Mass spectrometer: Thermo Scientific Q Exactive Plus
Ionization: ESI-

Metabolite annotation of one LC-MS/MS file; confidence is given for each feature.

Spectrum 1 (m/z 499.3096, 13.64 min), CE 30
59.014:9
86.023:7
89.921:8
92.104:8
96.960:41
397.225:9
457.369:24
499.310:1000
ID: Unassigned.

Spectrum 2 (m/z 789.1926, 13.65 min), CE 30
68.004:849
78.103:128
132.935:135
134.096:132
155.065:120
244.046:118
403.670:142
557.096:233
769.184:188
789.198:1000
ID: No annotation.

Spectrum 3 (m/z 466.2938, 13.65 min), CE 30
69.041:52
78.959:67 (O3P-)
96.960:182
140.012:53 (C2H7NO4P-)
196.038:92 (C5H11NO5P-)
269.248:1000 (C17H33O2- loss of C5H12NO5P)
269.278:35
270.252:67
466.296:655 (precursor)
ID: Lipid: LPE 17:0 (C22H46NO7P, [M-H]-).

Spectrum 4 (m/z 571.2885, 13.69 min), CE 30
78.959:243 (O3P-)
88.905:24
96.970:58 (H2O4P-)
144.002:23
152.996:482 (C3H6O5P-)
191.089:23
241.012:308 (C6H10O8P-)
255.233:709 (C16H31O2-)
256.237:73
315.048:126 (C9H16O10P-)
571.289:1000 (precursor)
ID: Lipid: LPI 16:0 (C25H49O12P, [M-H]-). The spectrum gives chain length, not branching or attachment site.

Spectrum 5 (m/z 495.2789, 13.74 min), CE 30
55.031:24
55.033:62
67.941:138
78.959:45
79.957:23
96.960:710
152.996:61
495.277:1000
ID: Not annotated.

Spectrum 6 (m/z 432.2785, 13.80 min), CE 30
89.007:126 (C3H5OS-)
107.017:1000 (C3H7O2S-)
324.254:77 (C19H34NO3- loss of C3H8O2S)
432.278:418 (precursor)
ID: Likely formula C22H43NO5S ([M-H]-, ion C22H42NO5S-). Estimated probability 0.97.
Chance of each structure for C22H43NO5S [M-H]-: 0.49 CCCCCCCCCCCCCCCC(=O)NC(CSCC(O)CO)C(=O)O; 0.06 CCCCCCCCCCCCCCCC(=O)NC(CSC(CO)CO)C(=O)O; 0.45 other

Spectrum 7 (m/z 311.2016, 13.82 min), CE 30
149.097:758 (C10H13O- loss of C11H14O)
150.101:32
183.012:27
311.202:1000 (precursor)
ID: Likely formula C21H28O2 ([M-H]-, ion C21H27O2-). Class: Benzene and substituted derivatives. Estimated probability 1.00.
Chance of each structure for C21H28O2 [M-H]-: 0.13 4-tert-butyl-2-[(5-tert-butyl-2-hydroxyphenyl)methyl]phenol, CC(C)(C)c1ccc(O)c(Cc2cc(C(C)(C)C)ccc2O)c1; 0.09 Cc1ccc(C(C)C)c(O)c1Cc1c(C)ccc(C(C)C)c1O; 0.05 2-tert-butyl-6-[(3-tert-butyl-2-hydroxyphenyl)methyl]phenol, CC(C)(C)c1cccc(Cc2cccc(C(C)(C)C)c2O)c1O; 0.04 4-butan-2-yl-2-[(5-butan-2-yl-2-hydroxyphenyl)methyl]phenol, CCC(C)c1ccc(O)c(Cc2cc(C(C)CC)ccc2O)c1; 0.03 Cc1cc(Cc2cc(C)c(C(C)C)cc2O)c(O)cc1C(C)C; 0.66 other

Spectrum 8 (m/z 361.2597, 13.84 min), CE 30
57.034:15 (C3H5O-)
59.014:44 (C2H3O2-)
61.029:14 (C2H5O2-)
72.993:126 (C2HO3-)
73.029:12 (C3H5O2-)
75.009:27 (C2H3O3-)
101.024:245 (C4H5O3-)
155.144:86 (C10H19O-)
157.160:15 (C10H21O-)
201.150:11 (C11H21O3- loss of C8H16O3)
361.260:1000 (precursor)
ID: Likely formula C19H38O6 ([M-H]-, ion C19H37O6-). Class: Carboxylic acids and derivatives. Estimated probability 1.00.
Chance of each structure for C19H38O6 [M-H]-: 0.15 2-[2-[2-(2-undecoxyethoxy)ethoxy]ethoxy]acetic acid, CCCCCCCCCCCOCCOCCOCCOCC(=O)O; 0.14 CCCCCCCCCCOCCCOCCOCCOCC(=O)O (in silico); 0.71 other

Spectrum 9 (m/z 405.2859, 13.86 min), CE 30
59.014:11 (C2H3O2-)
61.988:41
72.993:106 (C2HO3-)
73.029:40 (C3H5O2-)
75.009:23 (C2H3O3-)
75.045:22 (C3H7O2-)
101.024:194 (C4H5O3-)
124.001:9
155.144:73 (C10H19O-)
157.159:31 (C10H21O-)
175.170:7
201.149:12 (C11H21O3-)
252.982:6
405.285:1000 (precursor)
ID: The ion is C21H41O7-. Class: Carboxylic acids and derivatives. Estimated probability 0.99.

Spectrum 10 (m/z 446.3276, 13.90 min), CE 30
91.055:26 (C7H7-)
141.128:22 (C9H17O-)
147.045:127 (C9H7O2-)
149.061:30 (C9H9O2-)
164.072:536 (C9H10NO2-)
165.075:18
184.134:16
278.249:106 (C18H32NO- loss of C9H12O3)
280.265:52 (C18H34NO- loss of C9H10O3)
296.259:36 (C18H34NO2- loss of C9H10O2)
298.275:44 (C18H36NO2- loss of C9H8O2)
446.328:1000 (precursor)
ID: Likely formula C27H45NO4 ([M-H]-, ion C27H44NO4-). Class: Carboxylic acids and derivatives. Estimated probability 1.00.
Chance of each structure for C27H45NO4 [M-H]-: 0.06 CCCCCCCCC(O)CCCCCCCCC(=O)NC(Cc1ccccc1)C(=O)O (in silico); 0.04 CCCCCCC(O)CCCCCCCCCCC(=O)NC(Cc1ccccc1)C(=O)O (in silico); 0.03 CCCCCCCC(O)CCCCCCCCCC(=O)NC(Cc1ccccc1)C(=O)O (in silico); 0.87 other

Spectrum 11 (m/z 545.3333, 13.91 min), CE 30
59.014:325 (C2H3O2-)
71.014:317 (C3H3O2-)
73.030:157 (C3H5O2-)
83.014:61 (C4H3O2-)
85.029:209 (C4H5O2-)
95.014:72 (C5H3O2-)
101.024:679 (C4H5O3-)
113.024:501 (C5H5O3-)
133.051:56 (C5H9O4-)
161.046:934 (C6H9O5-)
235.084:59
499.328:1000 (C27H47O8- loss of CH2O2)
500.332:124
545.341:41
ID: The ion is C28H49O10-. Estimated probability 0.98.

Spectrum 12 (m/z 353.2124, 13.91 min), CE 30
163.113:273 (C11H15O- loss of C12H14O2)
177.092:287 (C11H13O2- loss of C12H16O)
353.212:1000 (precursor)
ID: Likely formula C23H30O3 ([M-H]-, ion C23H29O3-). Class: Benzene and substituted derivatives. Estimated probability 1.00.
Chance of each structure for C23H30O3 [M-H]-: 0.10 Cc1cc(Cc2cc(C)cc(C(C)(C)C=O)c2O)c(O)c(C(C)(C)C)c1 (in silico); 0.09 Cc1cc(C(C)(C)C)cc(Cc2cc(C(C)(C)C)cc(C=O)c2O)c1O; 0.04 Cc1cc(Cc2cc(C=O)cc(C(C)(C)C)c2O)c(O)c(C(C)(C)C)c1 (in silico); 0.03 bis(3-tert-butyl-2-hydroxy-5-methylphenyl)methanone, Cc1cc(C(=O)c2cc(C)cc(C(C)(C)C)c2O)c(O)c(C(C)(C)C)c1; 0.74 other

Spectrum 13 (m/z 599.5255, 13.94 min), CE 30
299.259:1000 (C18H35O3-)
300.263:74
ID: The ion is C36H71O6-. Class: Fatty Acyls. Estimated probability 0.99.

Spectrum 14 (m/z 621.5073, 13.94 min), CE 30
299.259:1000 (C18H35O3-)
300.262:77
319.225:67 (C18H32NaO3-)
321.241:45 (C18H34NaO3-)
621.507:376 (precursor)
ID: The ion is C36H70NaO6-. Another ion of the same compound would help confirm this. Estimated probability 0.97.

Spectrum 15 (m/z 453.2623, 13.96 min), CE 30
78.959:296 (O3P-)
96.969:23
152.996:650 (C3H6O5P-)
171.006:61 (C3H8O6P-)
225.222:179 (C15H29O-)
227.033:28 (C6H12O7P-)
361.215:79 (C18H34O5P- loss of C3H8O3)
379.226:29 (C18H36O6P- loss of C3H6O2)
421.100:32
453.262:1000 (precursor)
ID: The ion is C21H42O8P-. Class: Glycerophospholipids. Estimated probability 0.99.

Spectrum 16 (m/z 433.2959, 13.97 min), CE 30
78.959:124
135.045:53 (C8H7O2-)
150.069:441 (C9H10O2-•)
162.069:743 (C10H10O2-•)
163.075:31
176.084:30
177.092:1000 (C11H13O2-)
255.197:563 (C15H27O3- loss of C11H14O2)
397.276:123 (C26H37O3- loss of 2 H2O)
415.285:456 (C26H39O4- loss of H2O)
416.288:46
433.295:475 (precursor)
ID: The ion is C26H41O5-. Estimated probability 0.98.

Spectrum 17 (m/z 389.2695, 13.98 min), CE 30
67.971:25
122.037:91 (C7H6O2-•)
135.045:417 (C8H7O2-)
253.217:51 (C16H29O2- loss of C8H8O2)
319.224:26
321.241:16
371.259:108 (C24H35O3- loss of H2O)
389.269:1000 (precursor)
ID: Likely formula C24H38O4 ([M-H]-, ion C24H37O4-). Estimated probability 0.99.
Chance of each structure for C24H38O4 [M-H]-: 0.19 Cc1cc(O)cc2c1OC(C)(CCCC(C)CCCC(C)CCC(=O)O)CC2 (in silico); 0.81 other

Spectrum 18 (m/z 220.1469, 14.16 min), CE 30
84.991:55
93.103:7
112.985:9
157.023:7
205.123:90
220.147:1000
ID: No confident match or formula.

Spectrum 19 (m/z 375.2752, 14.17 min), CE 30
57.034:20 (C3H5O-)
72.993:80 (C2HO3-)
73.029:104 (C3H5O2-)
75.045:78 (C3H7O2-)
101.024:207 (C4H5O3-)
155.144:87 (C10H19O-)
157.159:24 (C10H21O-)
159.176:17 (C10H23O-)
375.275:1000 (precursor)
ID: Likely formula C20H40O6 ([M-H]-, ion C20H39O6-). Estimated probability 0.99.

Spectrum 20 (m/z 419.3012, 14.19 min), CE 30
59.014:35 (C2H3O2-)
72.993:95 (C2HO3-)
73.029:25 (C3H5O2-)
84.040:16
101.024:197 (C4H5O3-)
155.144:38 (C10H19O-)
283.265:58
419.301:1000 (precursor)
ID: The ion is best explained as C22H43O7-.

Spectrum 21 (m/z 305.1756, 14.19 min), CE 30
120.021:45
121.029:1000 (C7H5O2- loss of C11H20O2)
305.176:640 (precursor)
ID: Likely formula C18H26O4 ([M-H]-, ion C18H25O4-). Class: Benzene and substituted derivatives. Estimated probability 0.98.
Chance of each structure for C18H26O4 [M-H]-: 0.10 4-(8-methylnonoxycarbonyl)benzoic acid, CC(C)CCCCCCCOC(=O)c1ccc(C(=O)O)cc1; 0.05 4-(2-propylheptoxycarbonyl)benzoic acid, CCCCCC(CCC)COC(=O)c1ccc(C(=O)O)cc1; 0.85 other

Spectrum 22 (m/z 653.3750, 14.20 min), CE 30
59.014:162 (C2H3O2-)
67.923:339
71.014:211 (C3H3O2-)
87.009:370 (C3H3O3-)
89.024:261 (C3H5O3-)
101.024:238 (C4H5O3-)
113.025:265 (C5H5O3-)
179.056:173 (C6H11O6-)
283.264:875 (C18H35O2-)
297.279:548 (C19H37O2-)
323.098:277 (C12H19O10-)
341.109:441 (C12H21O11-)
607.369:1000 (C30H55O12- loss of CH2O2)
608.370:214
ID: The ion is C31H57O14-. Estimated probability 1.00.

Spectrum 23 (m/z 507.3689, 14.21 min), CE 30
78.959:111
91.898:63
101.024:72 (C4H5O3-)
140.012:87
163.077:434 (C10H11O2-)
461.364:1000 (C29H49O4- loss of CH2O2)
ID: The ion is C30H51O6-. Class: Prenol lipids. Estimated probability 0.97.

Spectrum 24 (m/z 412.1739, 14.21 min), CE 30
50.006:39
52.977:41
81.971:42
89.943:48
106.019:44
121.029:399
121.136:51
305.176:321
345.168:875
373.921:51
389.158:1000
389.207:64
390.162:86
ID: No confident match or formula.

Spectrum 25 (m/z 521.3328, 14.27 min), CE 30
59.014:221 (C2H3O2-)
68.029:275
71.014:190 (C3H3O2-)
73.029:92 (C3H5O2-)
85.029:109 (C4H5O2-)
101.024:569 (C4H5O3-)
113.024:304 (C5H5O3-)
161.045:695 (C6H9O5-)
239.238:72 (C16H31O-)
453.264:92
475.327:1000 (C25H47O8- loss of CH2O2)
475.394:65
476.330:138
521.330:452 (precursor)
ID: The ion is C26H49O10-. Estimated probability 0.97.

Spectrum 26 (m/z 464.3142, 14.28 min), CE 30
78.959:355 (O3P-)
82.074:24
84.070:22
96.960:90
140.012:208 (C2H7NO4P-)
152.996:40 (C3H6O5P-)
196.038:279 (C5H11NO5P-)
267.270:134 (C18H35O- loss of C5H12NO5P)
403.260:36
464.314:1000 (precursor)
ID: The ion is C23H47NO6P-. Class: Glycerophospholipids. Estimated probability 1.00.

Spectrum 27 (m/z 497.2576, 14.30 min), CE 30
79.957:588
80.965:36 (HO3S-)
96.960:46 (HO4S-)
163.077:165 (C10H11O2-)
243.033:70 (C10H11O5S-)
417.301:199 (C26H41O4- loss of SO3)
418.301:21
497.258:1000 (precursor)
ID: Likely formula C26H42O7S ([M-H]-, ion C26H41O7S-). Estimated probability 1.00.
Chance of each structure for C26H42O7S [M-H]-: 0.21 Cc1c(C)c2c(c(C)c1OS(=O)(=O)O)CCC(C)(CCCC(C)CCCC(C)CCC(=O)O)O2 (in silico); 0.79 other

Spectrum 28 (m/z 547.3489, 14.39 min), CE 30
59.014:284 (C2H3O2-)
66.978:42
70.043:42
71.014:332 (C3H3O2-)
73.029:153 (C3H5O2-)
85.029:166 (C4H5O2-)
89.024:58 (C3H5O3-)
101.024:766 (C4H5O3-)
113.024:462 (C5H5O3-)
161.046:829 (C6H9O5-)
501.274:74
501.344:1000 (C27H49O8- loss of CH2O2)
502.338:55
547.350:81 (precursor)
ID: The ion is C28H51O10-. Estimated probability 1.00.

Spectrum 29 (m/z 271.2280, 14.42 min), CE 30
99.926:23
180.947:37
223.207:14
224.937:21
225.222:423 (C15H29O- loss of CH2O2)
226.226:25
271.228:1000 (precursor)
ID: The ion is C16H31O3-. Class: Fatty Acyls. Estimated probability 1.00.

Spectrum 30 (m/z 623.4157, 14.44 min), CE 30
59.014:91 (C2H3O2-)
71.014:97 (C3H3O2-)
75.009:108 (C2H3O3-)
85.029:179 (C4H5O2-)
95.014:68 (C5H3O2-)
99.009:78 (C4H3O3-)
113.024:396 (C5H5O3-)
117.019:58 (C4H5O4-)
150.069:179 (C9H10O2-•)
175.024:102 (C6H7O6-)
432.361:57 (C28H48O3-•)
447.384:421 (C29H51O3- loss of C6H8O6)
448.389:52
623.416:1000 (precursor)
ID: The ion is C35H59O9-. Class: Prenol lipids. Estimated probability 0.99.
